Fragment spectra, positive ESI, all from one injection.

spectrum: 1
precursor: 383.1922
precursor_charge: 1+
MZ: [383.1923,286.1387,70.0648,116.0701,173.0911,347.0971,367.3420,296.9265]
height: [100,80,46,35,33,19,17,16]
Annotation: C17H27N4O6+; most likely C17H26N4O6 as [M+H]+. No structure assigned. Eluted at 10.3 min. Collision energy 35.
Structure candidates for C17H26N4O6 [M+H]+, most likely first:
  O=C(O)C1CCCN1C(=O)CNC(=O)C1CC(O)CN1C(=O)C1CCCN1 (in silico): 20%
  none of these: 80%

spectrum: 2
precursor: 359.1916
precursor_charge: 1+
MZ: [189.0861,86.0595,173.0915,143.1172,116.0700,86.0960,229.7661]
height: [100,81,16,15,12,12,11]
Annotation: C15H27N4O6+; most likely C15H26N4O6 as [M+H]+. No structure assigned. Eluted at 10.0 min. Collision energy 35.
Structure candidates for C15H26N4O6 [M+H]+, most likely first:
  CC(C)CC(NC(=O)CN)C(=O)N1CC(O)CC1C(=O)NCC(=O)O (in silico): 10%
  CCC(C)C(NC(=O)CN)C(=O)N1CC(O)CC1C(=O)NCC(=O)O (in silico): 4%
  none of these: 86%

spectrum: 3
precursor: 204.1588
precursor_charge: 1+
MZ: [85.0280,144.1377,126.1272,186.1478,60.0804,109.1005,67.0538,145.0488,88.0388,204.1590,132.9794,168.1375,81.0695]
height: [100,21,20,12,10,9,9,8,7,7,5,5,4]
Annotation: Main product ions: 144.1377 C8H18NO+, 85.0280 C4H5O2+. Composition C10H22NO3+; not identified further. Eluted at 6.2 min. Collision energy 35.

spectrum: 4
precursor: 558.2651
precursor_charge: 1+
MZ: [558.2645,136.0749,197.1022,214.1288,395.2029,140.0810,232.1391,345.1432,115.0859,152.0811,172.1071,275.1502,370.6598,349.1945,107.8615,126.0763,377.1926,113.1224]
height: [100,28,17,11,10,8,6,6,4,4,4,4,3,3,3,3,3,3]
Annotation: Assigned ions: 214.1288 C8H16N5O2+, 197.1022 C8H13N4O2+, 136.0749 C8H10NO+. C26H36N7O7+; most likely C26H35N7O7 as [M+H]+. No structure assigned. Eluted at 10.9 min. Collision energy 35.
Structure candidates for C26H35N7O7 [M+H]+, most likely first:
  N=C(N)NCCCC(NC(=O)CN)C(=O)NC(Cc1ccc(O)cc1)C(=O)NC(Cc1ccc(O)cc1)C(=O)O (in silico): 13%
  none of these: 87%

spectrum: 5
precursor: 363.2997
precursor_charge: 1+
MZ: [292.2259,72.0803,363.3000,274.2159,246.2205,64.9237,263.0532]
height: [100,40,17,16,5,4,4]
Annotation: Composition C22H39N2O2+; not identified further. Eluted at 7.3 min. Collision energy 35.

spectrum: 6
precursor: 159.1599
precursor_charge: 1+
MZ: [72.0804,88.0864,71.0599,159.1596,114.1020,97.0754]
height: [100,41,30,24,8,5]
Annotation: C7H19N4+; most likely C7H18N4 as [M+H]+. No structure assigned. Eluted at 10.2 min. Collision energy 35.
Structure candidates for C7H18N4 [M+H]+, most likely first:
  CN(C)C(=N)NCCCCN (in silico): 20%
  CCNC(=N)NCCCCN: 7%
  none of these: 73%

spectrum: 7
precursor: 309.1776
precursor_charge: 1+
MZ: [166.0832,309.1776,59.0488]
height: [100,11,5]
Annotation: Composition C14H26N2NaO4+; not identified further. This ion alone may not settle the call. Eluted at 8.4 min. Collision energy 35.

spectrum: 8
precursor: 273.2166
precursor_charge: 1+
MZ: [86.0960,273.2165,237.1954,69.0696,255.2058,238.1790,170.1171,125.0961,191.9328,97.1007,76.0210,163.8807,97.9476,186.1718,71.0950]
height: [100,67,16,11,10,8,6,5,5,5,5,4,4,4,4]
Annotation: C14H29N2O3+; most likely C14H28N2O3 as [M+H]+. No structure assigned. Class: Fatty Acyls. Eluted at 6.3 min. Collision energy 35.
Structure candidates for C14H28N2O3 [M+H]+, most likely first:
  NCCCCCNC(=O)CCCCCCCC(=O)O (in silico): 20%
  none of these: 80%

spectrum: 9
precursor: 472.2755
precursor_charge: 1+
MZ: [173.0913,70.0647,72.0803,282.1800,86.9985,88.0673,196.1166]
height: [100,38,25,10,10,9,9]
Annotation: C21H38N5O7+; most likely C21H37N5O7 as [M+H]+. No structure assigned. Eluted at 9.4 min. Collision energy 35.
Structure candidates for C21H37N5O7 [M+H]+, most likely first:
  CC(C)C(NC(=O)C(N)C(C)O)C(=O)NC(C(=O)N1CCCC1C(=O)NCC(=O)O)C(C)C: 6%
  CC(C)C(N)C(=O)NC(C(=O)NC(C(=O)N1CCCC1C(=O)NCC(=O)O)C(C)C)C(C)O (in silico): 5%
  CCC(C)C(N)C(=O)NC(CO)C(=O)NC(C(=O)N1CCCC1C(=O)NCC(=O)O)C(C)C (in silico): 4%
  none of these: 85%

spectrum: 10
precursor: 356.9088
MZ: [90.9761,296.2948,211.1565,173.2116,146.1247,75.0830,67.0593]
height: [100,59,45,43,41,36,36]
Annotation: Unassigned. Eluted at 11.0 min. Collision energy 35.

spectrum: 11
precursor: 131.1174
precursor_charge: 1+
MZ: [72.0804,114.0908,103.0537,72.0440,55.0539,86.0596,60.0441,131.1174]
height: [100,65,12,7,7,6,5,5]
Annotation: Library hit: N-acetylputrescine; C6H14N2O; [M+H]+; CC(=O)NCCCCN. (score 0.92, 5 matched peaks). Eluted at 8.1 min. Collision energy 35.

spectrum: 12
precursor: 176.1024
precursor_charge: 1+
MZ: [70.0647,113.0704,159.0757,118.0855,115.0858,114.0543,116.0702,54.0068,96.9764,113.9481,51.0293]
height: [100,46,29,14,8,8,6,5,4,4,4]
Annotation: Assigned ions: 113.0704 C5H9N2O+, 70.0647 C4H8N+. Neutral formula C6H13N3O3 ([M+H]+); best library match Citrulline, SMILES O=C(O)C(N)CCCNC(=N)O. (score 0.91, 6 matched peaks). Eluted at 10.9 min. Collision energy 35.

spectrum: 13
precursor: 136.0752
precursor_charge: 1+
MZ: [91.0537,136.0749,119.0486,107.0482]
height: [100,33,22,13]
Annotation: Composition C8H10NO+; not identified further. Possibly formed in the source. Eluted at 9.2 min. Collision energy 35.

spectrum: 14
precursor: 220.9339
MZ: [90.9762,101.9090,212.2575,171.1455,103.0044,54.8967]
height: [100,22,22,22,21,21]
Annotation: No annotation. Eluted at 10.7 min. Collision energy 35.

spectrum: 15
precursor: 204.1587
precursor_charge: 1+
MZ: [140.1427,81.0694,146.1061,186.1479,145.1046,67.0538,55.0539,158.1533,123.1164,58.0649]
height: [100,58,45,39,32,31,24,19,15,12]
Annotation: C10H22NO3+; most likely C10H21NO3 as [M+H]+. No structure assigned. Class: Carboxylic acids and derivatives. Eluted at 8.4 min. Collision energy 35.
Structure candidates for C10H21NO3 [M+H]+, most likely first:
  CC(O)CCCCCCC(N)C(=O)O (in silico): 9%
  2-amino-3-hydroxydecanoic acid, CCCCCCCC(O)C(N)C(=O)O: 7%
  CCCCCCC(O)CC(N)C(=O)O (in silico): 3%
  none of these: 81%

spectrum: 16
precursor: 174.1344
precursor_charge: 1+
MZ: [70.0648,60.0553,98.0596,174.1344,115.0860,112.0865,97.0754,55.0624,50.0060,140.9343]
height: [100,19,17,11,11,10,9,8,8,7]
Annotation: Fragments: 115.0860 C5H11N2O+, 112.0865 C5H10N3+, 97.0754 C5H9N2+, 70.0648 C4H8N+. C6H16N5O+; most likely C6H15N5O as [M+H]+. No structure assigned. Eluted at 11.9 min. Collision energy 35.
Structure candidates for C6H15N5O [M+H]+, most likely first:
  2-amino-5-carbamimidamidopentanimidic acid, N=C(N)NCCCC(N)C(N)=O: 44%
  none of these: 56%

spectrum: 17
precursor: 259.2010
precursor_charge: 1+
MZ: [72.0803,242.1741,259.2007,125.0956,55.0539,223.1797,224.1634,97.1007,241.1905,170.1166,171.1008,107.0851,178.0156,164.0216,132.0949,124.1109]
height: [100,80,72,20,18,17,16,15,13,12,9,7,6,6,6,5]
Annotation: C13H27N2O3+; most likely C13H26N2O3 as [M+H]+. No structure assigned. Class: Fatty Acyls. Eluted at 6.7 min. Collision energy 35.
Structure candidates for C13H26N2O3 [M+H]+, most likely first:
  NCCCCNC(=O)CCCCCCCC(=O)O (in silico): 19%
  none of these: 81%

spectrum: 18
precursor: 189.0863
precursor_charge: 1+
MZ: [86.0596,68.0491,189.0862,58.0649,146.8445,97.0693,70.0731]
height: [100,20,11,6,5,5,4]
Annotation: Fragment formulas: 86.0596 C4H8NO+, 68.0491 C4H6N+, 58.0649 C3H8N+. C7H13N2O4+; most likely C7H12N2O4 as [M+H]+. No structure assigned. Eluted at 10.5 min. Collision energy 35.
Structure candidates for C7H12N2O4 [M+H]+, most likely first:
  O=C(O)CNC(=O)C1CC(O)CN1: 46%
  none of these: 54%

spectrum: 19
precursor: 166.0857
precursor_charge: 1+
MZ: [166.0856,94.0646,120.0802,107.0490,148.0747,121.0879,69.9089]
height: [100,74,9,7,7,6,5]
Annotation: C9H12NO2+; most likely C9H11NO2 as [M+H]+. No structure assigned. Eluted at 7.7 min. Collision energy 35.
Structure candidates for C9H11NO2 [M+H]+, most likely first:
  2-Hydroxy-N-phenylpropanamide, CC(O)C(=O)Nc1ccccc1: 21%
  none of these: 79%

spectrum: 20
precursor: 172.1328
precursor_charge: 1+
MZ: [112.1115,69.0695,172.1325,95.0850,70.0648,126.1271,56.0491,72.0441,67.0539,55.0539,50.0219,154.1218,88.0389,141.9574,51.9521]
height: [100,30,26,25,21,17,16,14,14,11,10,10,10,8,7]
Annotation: Composition C9H18NO2+; not identified further. Eluted at 6.9 min. Collision energy 35.

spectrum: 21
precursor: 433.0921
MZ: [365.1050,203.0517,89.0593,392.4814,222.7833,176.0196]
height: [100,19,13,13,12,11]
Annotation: Unknown. Eluted at 11.2 min. Collision energy 35.

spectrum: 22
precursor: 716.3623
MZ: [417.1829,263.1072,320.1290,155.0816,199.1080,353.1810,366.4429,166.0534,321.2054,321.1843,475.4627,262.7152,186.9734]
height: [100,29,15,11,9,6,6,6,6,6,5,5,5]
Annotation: Unassigned. Eluted at 10.2 min. Collision energy 35.

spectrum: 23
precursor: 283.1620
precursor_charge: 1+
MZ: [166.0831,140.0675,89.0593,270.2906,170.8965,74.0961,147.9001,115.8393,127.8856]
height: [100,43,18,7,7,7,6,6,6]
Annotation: Composition C12H24N2NaO4+; not identified further. This ion alone may not settle the call. Eluted at 8.4 min. Collision energy 35.

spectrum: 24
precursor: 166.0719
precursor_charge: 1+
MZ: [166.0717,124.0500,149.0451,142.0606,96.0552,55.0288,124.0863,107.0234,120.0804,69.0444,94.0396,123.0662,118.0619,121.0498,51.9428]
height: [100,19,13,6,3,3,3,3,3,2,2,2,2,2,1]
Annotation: Level 3: C6H7N5O | [M+H]+ | 7-MeG or isomer | Cn1cnc2[nH]c(=N)nc(O)c21. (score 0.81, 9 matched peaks). Eluted at 5.9 min. Collision energy 35.

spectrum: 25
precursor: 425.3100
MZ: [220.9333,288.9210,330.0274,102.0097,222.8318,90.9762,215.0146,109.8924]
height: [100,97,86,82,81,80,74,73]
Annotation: No confident match or formula. Eluted at 11.4 min. Collision energy 35.

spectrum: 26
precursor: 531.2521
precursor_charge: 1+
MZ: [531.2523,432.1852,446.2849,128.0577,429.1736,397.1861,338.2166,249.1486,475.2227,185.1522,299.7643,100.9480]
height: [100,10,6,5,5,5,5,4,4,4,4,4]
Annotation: Unknown. Eluted at 10.0 min. Collision energy 35.

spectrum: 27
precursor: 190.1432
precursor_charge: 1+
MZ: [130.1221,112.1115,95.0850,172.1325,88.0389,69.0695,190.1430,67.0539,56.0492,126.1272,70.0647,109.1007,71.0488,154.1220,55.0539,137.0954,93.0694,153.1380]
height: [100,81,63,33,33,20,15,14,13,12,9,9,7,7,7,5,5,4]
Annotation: Main product ions: 130.1221 C7H16NO+, 112.1115 C7H14N+. C9H20NO3+; most likely C9H19NO3 as [M+H]+. No structure assigned. Class: Carboxylic acids and derivatives. Eluted at 6.9 min. Collision energy 35.
Structure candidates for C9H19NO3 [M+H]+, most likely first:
  CCCCCC(O)C(N)CC(=O)O (in silico): 19%
  CCCCC(O)CC(N)CC(=O)O (in silico): 3%
  none of these: 78%

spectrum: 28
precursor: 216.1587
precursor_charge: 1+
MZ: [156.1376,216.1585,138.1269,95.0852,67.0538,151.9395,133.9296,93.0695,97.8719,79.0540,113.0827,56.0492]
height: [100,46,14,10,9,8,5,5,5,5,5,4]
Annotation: C11H22NO3+; most likely C11H21NO3 as [M+H]+. No structure assigned. Class: Carboxylic acids and derivatives. Eluted at 7.9 min. Collision energy 35.

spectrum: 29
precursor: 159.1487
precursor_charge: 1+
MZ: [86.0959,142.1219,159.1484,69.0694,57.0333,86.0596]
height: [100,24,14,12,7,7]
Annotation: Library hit: C3:0 Cadaverine; C8H18N2O; [M+H]+; CCC(=O)NCCCCCN. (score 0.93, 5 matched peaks). Eluted at 6.7 min. Collision energy 35.

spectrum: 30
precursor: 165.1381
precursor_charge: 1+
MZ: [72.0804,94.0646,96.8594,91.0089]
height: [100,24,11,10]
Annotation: Composition C10H17N2+; not identified further. Eluted at 10.3 min. Collision energy 35.

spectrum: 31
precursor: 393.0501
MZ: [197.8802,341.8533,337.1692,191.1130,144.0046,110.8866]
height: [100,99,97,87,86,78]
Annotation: No confident match or formula. Eluted at 8.0 min. Collision energy 35.

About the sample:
Source: Homo sapiens
Instrument: Obitrap ID-X Tribrid
This injection: time: 872 days post-mortem; decomposition stage: Skeletonised; clinical group: deceased body donor; material: tibial bone; method: HILIC, positive ESI, metabolomics
Title: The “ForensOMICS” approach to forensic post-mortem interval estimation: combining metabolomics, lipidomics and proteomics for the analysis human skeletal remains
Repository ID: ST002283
